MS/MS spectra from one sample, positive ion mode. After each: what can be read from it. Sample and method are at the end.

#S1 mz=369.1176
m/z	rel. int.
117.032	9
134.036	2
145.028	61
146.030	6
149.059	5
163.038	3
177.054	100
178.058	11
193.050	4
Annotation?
[M+H]+ of C17H20O9: 3-O-Feruloylquinic acid, COc1cc(C=CC(=O)OC2CC(O)(C(=O)O)CC(O)C2O)ccc1O, or an isomer much like it. Class: Organooxygen compounds. (p = 0.96). Retention 151 s.
Candidates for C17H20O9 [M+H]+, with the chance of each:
3-O-Feruloylquinic acid, COc1cc(C=CC(=O)OC2CC(O)(C(=O)O)CC(O)C2O)ccc1O: 0.34
COc1ccc(C=CC(=O)OC2CC(O)(C(=O)O)CC(O)C2O)cc1O: 0.08
4-Feruloylquinic acid, COc1cc(C=CC(=O)OC2C(O)CC(O)(C(=O)O)CC2O)ccc1O: 0.04
something else: 0.54
Assigned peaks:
177.054 C10H9O3+ loss of C7H12O6
149.059 C9H9O2+
145.028 C9H5O2+
117.032 C8H5O+

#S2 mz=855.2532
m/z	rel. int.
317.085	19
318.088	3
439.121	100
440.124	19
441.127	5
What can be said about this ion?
C36H48NaO22+; most likely C18H24O11 as [2M+Na]+. No structure assigned. Class: Organooxygen compounds. Another ion of the same compound would help confirm this. (p = 0.92). Retention 174 s.

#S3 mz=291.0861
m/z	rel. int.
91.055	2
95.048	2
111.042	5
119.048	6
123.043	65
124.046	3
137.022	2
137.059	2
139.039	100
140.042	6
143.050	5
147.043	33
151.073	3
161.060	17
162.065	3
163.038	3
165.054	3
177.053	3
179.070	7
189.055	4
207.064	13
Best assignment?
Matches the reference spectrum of epicatechin. Formula C15H14O6, ion [M+H]+, structure Oc1cc(O)c2c(c1)OC(c1ccc(O)c(O)c1)C(O)C2. The spectrum does not separate it from 3`,4,4`,5,7-Pentahydroxyflavan (Oc1cc(O)c2c(c1)OC(c1ccc(O)c(O)c1)CC2O). Compound class: Phenylpropanoids and polyketides / Flavonoids. Retention 110 s.
Assigned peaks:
207.064 C11H11O4+ loss of C4H4O2
189.055 C11H9O3+ loss of C4H6O3
179.070 C10H11O3+ loss of C5H4O3
165.054 C9H9O3+ loss of C6H6O3
163.038 C9H7O3+ loss of C6H8O3
161.060 C10H9O2+ loss of C5H6O4
147.043 C9H7O2+ loss of C6H8O4
139.039 C7H7O3+ loss of C8H8O3
137.022 C7H5O3+ loss of C8H10O3
119.048 C8H7O+ loss of C7H8O5

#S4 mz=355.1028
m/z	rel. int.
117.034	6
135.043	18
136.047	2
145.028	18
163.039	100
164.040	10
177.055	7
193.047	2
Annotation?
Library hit: Chlorogenic Acid; C16H18O9; [M+H]+; O=C(C=Cc1ccc(O)c(O)c1)OC1CC(O)(C(=O)O)CC(O)C1O. Ambiguous: Cryptochlorogenic acid (O=C(C=Cc1ccc(O)c(O)c1)OC1C(O)CC(O)(C(=O)O)CC1O) fits too. (Organooxygen compounds). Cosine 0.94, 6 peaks. Retention 139 s.
Assigned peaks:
163.039 C9H7O3+ loss of C7H12O6
145.028 C9H5O2+
135.043 C8H7O2+

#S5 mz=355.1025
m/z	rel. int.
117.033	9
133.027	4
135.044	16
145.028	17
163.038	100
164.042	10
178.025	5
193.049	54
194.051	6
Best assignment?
Formula C16H18O9, ion [M+H]+. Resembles Chlorogenic Acid (O=C(C=Cc1ccc(O)c(O)c1)OC1CC(O)(C(=O)O)CC(O)C1O) but not peak for peak; possibly an isomer. Alternative with the same formula: Cryptochlorogenic acid (O=C(C=Cc1ccc(O)c(O)c1)OC1C(O)CC(O)(C(=O)O)CC1O). Compound class: Organic oxygen compounds / Organooxygen compounds. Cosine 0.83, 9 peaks. Retention 149 s.
Assigned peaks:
163.038 C9H7O3+ loss of C7H12O6
145.028 C9H5O2+
135.044 C8H7O2+
117.033 C8H5O+

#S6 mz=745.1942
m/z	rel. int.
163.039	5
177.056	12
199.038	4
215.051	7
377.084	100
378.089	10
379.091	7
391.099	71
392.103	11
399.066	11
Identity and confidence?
C33H38NaO18+; most likely C33H38O18 as [M+Na]+. No structure assigned. Class: Organooxygen compounds. (p = 0.92). Retention 152 s.
Assigned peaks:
391.099 C17H20NaO9+
215.051 C7H12NaO6+
163.039 C9H7O3+

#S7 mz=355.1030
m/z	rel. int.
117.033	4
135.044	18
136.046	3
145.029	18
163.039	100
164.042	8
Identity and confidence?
[M+H]+, C16H18O9, O=C(C=Cc1ccc(O)c(O)c1)OC1CC(O)(C(=O)O)CC(O)C1O, Chlorogenic Acid [level 2] Alternative with the same formula: Cryptochlorogenic acid (O=C(C=Cc1ccc(O)c(O)c1)OC1C(O)CC(O)(C(=O)O)CC1O). Class: Organic oxygen compounds / Organooxygen compounds. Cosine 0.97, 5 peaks. Retention 141 s.
Assigned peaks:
163.039 C9H7O3+ loss of C7H12O6
135.044 C8H7O2+
117.033 C8H5O+

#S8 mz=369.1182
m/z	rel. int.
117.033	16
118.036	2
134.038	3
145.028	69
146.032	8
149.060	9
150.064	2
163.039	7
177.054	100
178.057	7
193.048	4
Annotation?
[M+H]+ of C17H20O9: 3-O-Feruloylquinic acid, COc1cc(C=CC(=O)OC2CC(O)(C(=O)O)CC(O)C2O)ccc1O, or an isomer much like it. Class: Organooxygen compounds. (p = 0.96). Retention 152 s.
Candidates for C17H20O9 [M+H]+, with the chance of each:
3-O-Feruloylquinic acid, COc1cc(C=CC(=O)OC2CC(O)(C(=O)O)CC(O)C2O)ccc1O: 0.34
COc1ccc(C=CC(=O)OC2CC(O)(C(=O)O)CC(O)C2O)cc1O: 0.08
4-Feruloylquinic acid, COc1cc(C=CC(=O)OC2C(O)CC(O)(C(=O)O)CC2O)ccc1O: 0.04
something else: 0.54
Assigned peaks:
177.054 C10H9O3+ loss of C7H12O6
163.039 C9H7O3+
149.060 C9H9O2+
145.028 C9H5O2+
117.033 C8H5O+

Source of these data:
Source given for the study: food metagenome
Instrument: maXis
Method: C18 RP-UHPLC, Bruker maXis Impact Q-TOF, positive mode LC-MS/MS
Extract: ethanol
Material: food and beverage
Project: Global Foodomics dataset 3500
Tags: food
MassIVE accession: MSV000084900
